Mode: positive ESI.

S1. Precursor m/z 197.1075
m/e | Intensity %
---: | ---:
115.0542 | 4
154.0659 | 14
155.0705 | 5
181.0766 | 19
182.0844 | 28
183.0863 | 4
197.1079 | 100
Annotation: C13H13N2+; most likely C13H12N2 as [M+H]+. No structure assigned. Retention 8.6 min.
Possible structures for C13H12N2 [M+H]+ (probability): Ethylbeta-carboline, CCc1nccc2c1[nH]c1ccccc12 0.30; other 0.70
Assigned peaks: 197.1079: C13H13N2+ (precursor); 182.0844: C12H10N2+•; 181.0766: C12H9N2+ (loss of CH4); 154.0659: C11H8N+ (loss of C2H5N); 115.0542: C9H7+ (loss of C4H6N2)

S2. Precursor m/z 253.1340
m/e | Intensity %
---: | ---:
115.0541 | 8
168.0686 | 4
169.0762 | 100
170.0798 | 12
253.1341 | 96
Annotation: C16H17N2O+; most likely C16H16N2O as [M+H]+. No structure assigned. Retention 8.7 min.
Assigned peaks: 253.1341: C16H17N2O+ (precursor); 169.0762: C11H9N2+ (loss of C5H8O); 115.0541: C9H7+

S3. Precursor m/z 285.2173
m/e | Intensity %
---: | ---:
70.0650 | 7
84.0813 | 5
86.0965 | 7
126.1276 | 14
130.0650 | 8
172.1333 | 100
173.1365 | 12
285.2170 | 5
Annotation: C15H29N2O3+; most likely C15H28N2O3 as [M+H]+. No structure assigned. Class: Carboxylic acids and derivatives. Retention 8.8 min.
Assigned peaks: 285.2170: C15H29N2O3+ (precursor); 172.1333: C9H18NO2+; 130.0650: C9H8N+; 126.1276: C8H16N+; 86.0965: C5H12N+; 84.0813: C5H10N+; 70.0650: C4H8N+

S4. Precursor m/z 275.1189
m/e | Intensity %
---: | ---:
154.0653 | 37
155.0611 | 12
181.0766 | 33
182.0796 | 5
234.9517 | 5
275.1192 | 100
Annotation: C18H15N2O+; most likely C18H14N2O as [M+H]+. No structure assigned. Retention 9.2 min.
Possible structures for C18H14N2O [M+H]+ (probability): Marinoquinoline D, Oc1ccc(Cc2nc3ccccc3c3cc[nH]c23)cc1 0.12; Oc1ccc(Cc2nccc3c2[nH]c2ccccc23)cc1 (in silico) 0.06; other 0.82
Assigned peaks: 275.1192: C18H15N2O+ (precursor); 181.0766: C12H9N2+ (loss of C6H6O); 155.0611: C10H7N2+; 154.0653: C11H8N+

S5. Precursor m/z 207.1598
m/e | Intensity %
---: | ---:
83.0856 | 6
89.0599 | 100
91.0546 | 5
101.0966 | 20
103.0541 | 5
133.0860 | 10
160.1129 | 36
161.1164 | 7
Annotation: Best structure, with high confidence: Triethylene glycol monobutyl ether, CCCCOCCOCCOCCO (C10H22O4, [M+H]+). Class: Organooxygen compounds. Retention 9.2 min.
Possible structures for C10H22O4 [M+H]+ (probability): Triethylene glycol monobutyl ether, CCCCOCCOCCOCCO 0.93; other 0.07
Assigned peaks: 133.0860: C6H13O3+ (*CCOCCOCCO); 101.0966: C6H13O+ (*CCOCCCC); 91.0546: C7H7+; 89.0599: C4H9O2+ (*CCOCCO); 83.0856: C6H11+

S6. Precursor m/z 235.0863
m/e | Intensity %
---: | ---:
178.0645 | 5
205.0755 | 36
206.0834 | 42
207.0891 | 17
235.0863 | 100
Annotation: C15H11N2O+; most likely C15H10N2O as [M+H]+. No structure assigned. Retention 9.6 min.
Possible structures for C15H10N2O [M+H]+ (probability): 1-(furan-3-yl)-9H-pyrido[3,4-b]indole, c1ccc2c(c1)[nH]c1c(-c3ccoc3)nccc12 0.08; 2,10-dihydropyrrolo[2,3-a]carbazole-3-carbaldehyde, O=CC1=c2ccc3c([nH]c4ccccc43)c2=NC1 0.04; 1-(furan-2-yl)-9H-pyrido[3,4-b]indole, c1coc(-c2nccc3c2[nH]c2ccccc23)c1 0.04; other 0.84
Assigned peaks: 235.0863: C15H11N2O+ (precursor); 206.0834: C14H10N2+•; 205.0755: C14H9N2+ (loss of CH2O); 178.0645: C13H8N+ (loss of C2H3NO)

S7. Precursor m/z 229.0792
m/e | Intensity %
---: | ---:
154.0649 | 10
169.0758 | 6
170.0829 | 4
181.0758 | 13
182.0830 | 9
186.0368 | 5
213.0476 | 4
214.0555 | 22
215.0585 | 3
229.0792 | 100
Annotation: C13H13N2S+; most likely C13H12N2S as [M+H]+. No structure assigned. Retention 9.9 min.
Possible structures for C13H12N2S [M+H]+ (probability): 1-methyl-4-methylthio-beta-carboline, CSc1cnc(C)c2[nH]c3ccccc3c12 0.23; other 0.77
Assigned peaks: 229.0792: C13H13N2S+ (precursor); 214.0555: C12H10N2S+•; 213.0476: C12H9N2S+ (loss of CH4); 186.0368: C11H8NS+ (loss of C2H5N); 182.0830: C12H10N2+•; 181.0758: C12H9N2+ (loss of CH4S); 170.0829: C11H10N2+•; 169.0758: C11H9N2+ (loss of C2H4S); 154.0649: C11H8N+ (loss of C2H5NS)

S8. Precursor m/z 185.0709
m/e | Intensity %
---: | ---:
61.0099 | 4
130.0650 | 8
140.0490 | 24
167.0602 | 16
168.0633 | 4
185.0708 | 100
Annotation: C11H9N2O+; most likely C11H8N2O as [M+H]+. No structure assigned. Retention 10.0 min.
Assigned peaks: 185.0708: C11H9N2O+ (precursor); 167.0602: C11H7N2+ (loss of H2O); 140.0490: C10H6N+ (loss of CH3NO); 130.0650: C9H8N+ (loss of C2HNO)

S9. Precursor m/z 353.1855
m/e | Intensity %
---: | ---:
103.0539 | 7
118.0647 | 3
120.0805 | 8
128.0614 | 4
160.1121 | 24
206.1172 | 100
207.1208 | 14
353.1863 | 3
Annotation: C21H25N2O3+; most likely C21H24N2O3 as [M+H]+. No structure assigned. Retention 10.6 min.
Possible structures for C21H24N2O3 [M+H]+ (probability): NC(Cc1ccccc1)C(=O)N1CCC(C(=O)O)(c2ccccc2)CC1 (in silico) 0.14; CC1(C)NC(Cc2ccccc2)C(=O)N1C(Cc1ccccc1)C(=O)O 0.04; other 0.82
Assigned peaks: 353.1863: C21H25N2O3+ (precursor); 206.1172: C12H16NO2+; 160.1121: C11H14N+; 120.0805: C8H10N+; 103.0539: C8H7+

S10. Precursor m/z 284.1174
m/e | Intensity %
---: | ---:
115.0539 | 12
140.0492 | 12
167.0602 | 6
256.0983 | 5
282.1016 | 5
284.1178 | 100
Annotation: C19H14N3+; most likely C19H13N3 as [M+H]+. No structure assigned. Retention 10.7 min.
Possible structures for C19H13N3 [M+H]+ (probability): Eudistomin U, c1ccc2c(-c3nccc4c3[nH]c3ccccc34)c[nH]c2c1 0.41; Marinoquinoline E, c1ccc2c(c1)nc(-c1c[nH]c3ccccc13)c1[nH]ccc12 0.11; 4-(1H-indol-2-yl)-3H-pyrrolo[2,3-c]quinoline, c1ccc2[nH]c(-c3nc4ccccc4c4cc[nH]c34)cc2c1 0.04; 2-(1H-indol-3-yl)-1H-perimidine, c1cc2c3c(cccc3c1)NC(c1c[nH]c3ccccc13)=N2 0.04; other 0.40
Assigned peaks: 284.1178: C19H14N3+ (precursor); 256.0983: C18H12N2+•; 167.0602: C11H7N2+; 140.0492: C10H6N+; 115.0539: C9H7+

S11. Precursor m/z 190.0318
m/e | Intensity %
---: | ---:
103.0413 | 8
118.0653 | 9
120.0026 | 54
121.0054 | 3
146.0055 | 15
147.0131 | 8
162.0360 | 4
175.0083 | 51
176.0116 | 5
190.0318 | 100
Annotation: Best ion formula, uncertain: C10H8NOS+. Retention 11.3 min.
Assigned peaks: 190.0318: C10H8NOS+ (precursor); 175.0083: C9H5NOS+•; 147.0131: C8H5NS+•; 120.0026: C7H4S+•; 118.0653: C8H8N+ (loss of C2OS); 103.0413: C7H5N+•

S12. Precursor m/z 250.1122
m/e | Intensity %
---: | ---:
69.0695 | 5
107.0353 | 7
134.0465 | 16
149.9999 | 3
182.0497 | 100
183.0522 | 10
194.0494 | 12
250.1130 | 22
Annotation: C11H16N5S+; most likely C11H15N5S as [M+H]+. No structure assigned. Class: Imidazopyrimidines. Retention 11.4 min.
Possible structures for C11H15N5S [M+H]+ (probability): N-(3-methylbut-2-enyl)-2-methylsulfanyl-7H-purin-6-amine, CSc1nc(NCC=C(C)C)c2[nH]cnc2n1 0.34; other 0.66
Assigned peaks: 250.1130: C11H16N5S+ (precursor); 194.0494: C7H8N5S+ (loss of C4H8); 182.0497: C6H8N5S+ (loss of C5H8); 134.0465: C5H4N5+; 107.0353: C4H3N4+; 69.0695: C5H9+

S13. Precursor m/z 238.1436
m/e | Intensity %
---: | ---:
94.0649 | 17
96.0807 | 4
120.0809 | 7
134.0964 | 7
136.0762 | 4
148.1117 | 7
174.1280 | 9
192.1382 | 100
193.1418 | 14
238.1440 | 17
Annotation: C13H20NO3+; most likely C13H19NO3 as [M+H]+. No structure assigned. Retention 11.4 min.
Assigned peaks: 238.1440: C13H20NO3+ (precursor); 192.1382: C12H18NO+ (loss of CH2O2); 174.1280: C12H16N+ (loss of CH2O2 + H2O); 148.1117: C10H14N+ (loss of C3H6O3); 134.0964: C9H12N+; 120.0809: C8H10N+; 94.0649: C6H8N+

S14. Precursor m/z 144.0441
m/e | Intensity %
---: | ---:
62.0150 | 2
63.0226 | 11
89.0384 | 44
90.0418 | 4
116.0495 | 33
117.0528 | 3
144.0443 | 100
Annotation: Composition C9H6NO+; not identified further. May be an in-source fragment. Retention 11.5 min.
Assigned peaks: 144.0443: C9H6NO+ (precursor); 116.0495: C8H6N+ (loss of CO); 89.0384: C7H5+ (loss of C2HNO); 63.0226: C5H3+ (loss of C4H3NO)

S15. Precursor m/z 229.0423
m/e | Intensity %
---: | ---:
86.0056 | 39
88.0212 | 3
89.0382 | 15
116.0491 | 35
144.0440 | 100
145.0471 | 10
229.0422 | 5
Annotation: C12H9N2OS+; most likely C12H8N2OS as [M+H]+. No structure assigned. Class: Indoles and derivatives. Retention 12.0 min.
Possible structures for C12H8N2OS [M+H]+ (probability): Indothiazinone, O=C(c1nccs1)c1c[nH]c2ccccc12 0.30; O=C(c1cncs1)c1c[nH]c2ccccc12 (in silico) 0.06; other 0.64
Assigned peaks: 229.0422: C12H9N2OS+ (precursor); 144.0440: C9H6NO+ (loss of C3H3NS); 116.0491: C8H6N+; 89.0382: C7H5+; 86.0056: C3H4NS+

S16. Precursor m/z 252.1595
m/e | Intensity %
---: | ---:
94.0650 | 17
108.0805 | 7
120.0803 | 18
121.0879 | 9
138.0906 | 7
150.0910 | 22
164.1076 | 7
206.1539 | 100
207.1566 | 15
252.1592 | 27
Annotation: C14H22NO3+; most likely C14H21NO3 as [M+H]+. No structure assigned. Retention 12.2 min.
Assigned peaks: 252.1592: C14H22NO3+ (precursor); 206.1539: C13H20NO+ (loss of CH2O2); 164.1076: C10H14NO+ (loss of C4H8O2); 150.0910: C9H12NO+; 138.0906: C8H12NO+; 120.0803: C8H10N+; 108.0805: C7H10N+; 94.0650: C6H8N+

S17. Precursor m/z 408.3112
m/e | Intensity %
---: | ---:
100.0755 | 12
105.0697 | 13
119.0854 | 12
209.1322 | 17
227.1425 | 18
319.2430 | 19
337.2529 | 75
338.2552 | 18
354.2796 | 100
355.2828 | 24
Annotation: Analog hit: a known compound | CC(CCC(=O)OCCN)C1CCC2C3C(O)CC4CC(O)CCC4(C)C3CC(O)C12C | [M+H]+ | delta -44.0262 | -C2H4O. (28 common, 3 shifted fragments) Formula C24H41NO4, [M+H]+. The scaffold is a hypothesis. Retention 12.3 min.
Assigned peaks: 354.2796: C24H36NO+ (loss of 3 H2O); 337.2529: C24H33O+ (loss of H9NO3); 319.2430: C24H31+ (loss of H11NO4); 209.1322: C16H17+; 119.0854: C9H11+; 105.0697: C8H9+; 100.0755: C5H10NO+

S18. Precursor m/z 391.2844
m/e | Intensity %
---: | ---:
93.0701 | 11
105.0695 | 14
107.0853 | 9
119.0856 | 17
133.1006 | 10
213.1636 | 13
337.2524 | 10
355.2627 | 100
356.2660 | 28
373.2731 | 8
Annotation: Composition C24H39O4+; not identified further. Class: Steroids and steroid derivatives. Retention 13.0 min.
Assigned peaks: 373.2731: C24H37O3+ (loss of H2O); 355.2627: C24H35O2+ (loss of 2 H2O); 337.2524: C24H33O+ (loss of 3 H2O); 213.1636: C16H21+; 133.1006: C10H13+; 119.0856: C9H11+; 107.0853: C8H11+; 105.0695: C8H9+; 93.0701: C7H9+

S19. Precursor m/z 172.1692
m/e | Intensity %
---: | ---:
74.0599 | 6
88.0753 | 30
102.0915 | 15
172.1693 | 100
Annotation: C10H22NO+; most likely C10H21NO as [M+H]+. No structure assigned. Retention 13.3 min.
Possible structures for C10H21NO [M+H]+ (probability): Decanamide, CCCCCCCCCC(N)=O 0.46; other 0.54
Assigned peaks: 172.1693: C10H22NO+ (precursor); 102.0915: C5H12NO+ (loss of C5H10); 88.0753: C4H10NO+ (loss of C6H12); 74.0599: C3H8NO+ (loss of C7H14)

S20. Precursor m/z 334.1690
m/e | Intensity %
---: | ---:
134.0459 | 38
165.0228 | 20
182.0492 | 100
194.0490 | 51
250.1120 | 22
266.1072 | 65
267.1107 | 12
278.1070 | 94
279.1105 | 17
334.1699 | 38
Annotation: C16H24N5OS+; most likely C16H23N5OS as [M+H]+. No structure assigned. Retention 13.9 min.
Possible structures for C16H23N5OS [M+H]+ (probability): CSc1nc(NCC=C(C)C)c2ncn(C3CCCCO3)c2n1 (in silico) 0.08; CSc1nc(NCC=C(C)C)c2cnn(C3CCOCC3)c2n1 (in silico) 0.05; other 0.87
Assigned peaks: 334.1699: C16H24N5OS+ (precursor); 278.1070: C12H16N5OS+ (loss of C4H8); 266.1072: C11H16N5OS+ (loss of C5H8); 250.1120: C11H16N5S+ (loss of C5H8O); 194.0490: C7H8N5S+; 182.0492: C6H8N5S+; 165.0228: C6H5N4S+; 134.0459: C5H4N5+

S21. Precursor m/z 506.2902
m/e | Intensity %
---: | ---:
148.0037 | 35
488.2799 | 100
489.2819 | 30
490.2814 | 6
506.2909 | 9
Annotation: C26H45NNaO5S+; most likely C26H45NO5S as [M+Na]+. No structure assigned. Retention 13.9 min.
Possible structures for C26H45NO5S [M+Na]+ (probability): CC(CCC(=O)NCCS(=O)(=O)O)C1CCC2C3C(O)CC4CCCCC4(C)C3CCC12C 0.08; CC(CCC(=O)NCCS(=O)(=O)O)C1CCC2C3CCC4CC(O)CCC4(C)C3CC(C)C12 0.04; other 0.88
Assigned peaks: 506.2909: C26H45NNaO5S+ (precursor); 488.2799: C26H43NNaO4S+ (loss of H2O)

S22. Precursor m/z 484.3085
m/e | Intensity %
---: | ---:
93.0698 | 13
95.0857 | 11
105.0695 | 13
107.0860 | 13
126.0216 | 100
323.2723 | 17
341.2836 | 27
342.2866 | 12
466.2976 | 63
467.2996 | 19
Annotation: [M+H]+ of Taurolithocholic acid (C26H45NO5S); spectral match. CC(CCC(O)=NCCS(=O)(=O)O)C1CCC2C3CCC4CC(O)CCC4(C)C3CCC12C Regioisomers cannot be ruled out by MS2. Retention 14.0 min.
Assigned peaks: 466.2976: C26H44NO4S+ (loss of H2O); 341.2836: C24H37O+; 323.2723: C24H35+; 126.0216: C2H8NO3S+; 107.0860: C8H11+; 105.0695: C8H9+; 95.0857: C7H11+; 93.0698: C7H9+

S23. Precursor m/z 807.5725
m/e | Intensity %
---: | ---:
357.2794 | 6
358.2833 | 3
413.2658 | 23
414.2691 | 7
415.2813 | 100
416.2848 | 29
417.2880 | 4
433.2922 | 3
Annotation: Composition C48H80NaO8+; not identified further. Retention 14.6 min.
Assigned peaks: 415.2813: C24H40NaO4+; 413.2658: C24H38NaO4+; 357.2794: C24H37O2+

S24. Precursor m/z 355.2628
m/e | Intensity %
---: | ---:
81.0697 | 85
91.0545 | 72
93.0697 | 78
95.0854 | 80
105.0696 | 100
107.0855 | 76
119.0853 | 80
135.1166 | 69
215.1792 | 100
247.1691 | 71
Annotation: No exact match. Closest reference: ChenoDeoxyCholic acid, CC(CCC(=O)O)C1CCC2C3C(O)CC4CC(O)CCC4(C)C3CCC12C ([M+H-2H2O]+ 357.2788), shifted by -2.0157 (-H2). 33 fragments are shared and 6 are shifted. That gives C24H35O2+. The link is tentative. Retention 14.6 min.
Assigned peaks: 247.1691: C16H23O2+; 215.1792: C16H23+; 135.1166: C10H15+; 119.0853: C9H11+; 107.0855: C8H11+; 105.0696: C8H9+; 95.0854: C7H11+; 93.0697: C7H9+; 91.0545: C7H7+; 81.0697: C6H9+

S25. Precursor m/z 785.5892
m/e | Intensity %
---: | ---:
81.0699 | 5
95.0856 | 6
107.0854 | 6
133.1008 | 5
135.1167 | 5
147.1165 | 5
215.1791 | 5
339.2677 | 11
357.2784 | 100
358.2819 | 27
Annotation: Composition C48H81O8+; not identified further. Retention 14.7 min.
Possible structures for C24H40O4 [2M+H]+ (probability): Deoxycholic acid, CC(CCC(=O)O)C1CCC2C3CCC4CC(O)CCC4(C)C3CC(O)C12C 0.30; ChenoDeoxyCholic acid, CC(CCC(=O)O)C1CCC2C3C(O)CC4CC(O)CCC4(C)C3CCC12C 0.13; Hyodeoxycholic acid, CC(CCC(=O)O)C1CCC2C3CC(O)C4CC(O)CCC4(C)C3CCC12C 0.05; CC(CCC(=O)O)C1CCC2C3CCC4CC(O)CCC4(C)C3C(O)CC12C 0.04; 1beta,3alpha-Dihydroxy-5beta-cholan-24-oic Acid, CC(CCC(=O)O)C1CCC2C3CCC4CC(O)CC(O)C4(C)C3CCC12C 0.03; other 0.45
Assigned peaks: 357.2784: C24H37O2+; 339.2677: C24H35O+; 215.1791: C16H23+; 147.1165: C11H15+; 135.1167: C10H15+; 133.1008: C10H13+; 107.0854: C8H11+; 95.0856: C7H11+; 81.0699: C6H9+

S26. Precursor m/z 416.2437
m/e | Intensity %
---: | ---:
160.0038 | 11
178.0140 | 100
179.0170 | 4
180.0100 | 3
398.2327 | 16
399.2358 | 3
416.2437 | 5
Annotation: C19H39NNaO5S+; most likely C19H39NO5S as [M+Na]+. No structure assigned. Retention 16.1 min.
Assigned peaks: 416.2437: C19H39NNaO5S+ (precursor); 398.2327: C19H37NNaO4S+ (loss of H2O)

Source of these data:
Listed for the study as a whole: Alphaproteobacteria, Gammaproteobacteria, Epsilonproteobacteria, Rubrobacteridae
Acquired on: maXis
Extract: acetone extract of biomass
Method: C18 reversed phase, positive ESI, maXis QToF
Material: bacterial cells
Project: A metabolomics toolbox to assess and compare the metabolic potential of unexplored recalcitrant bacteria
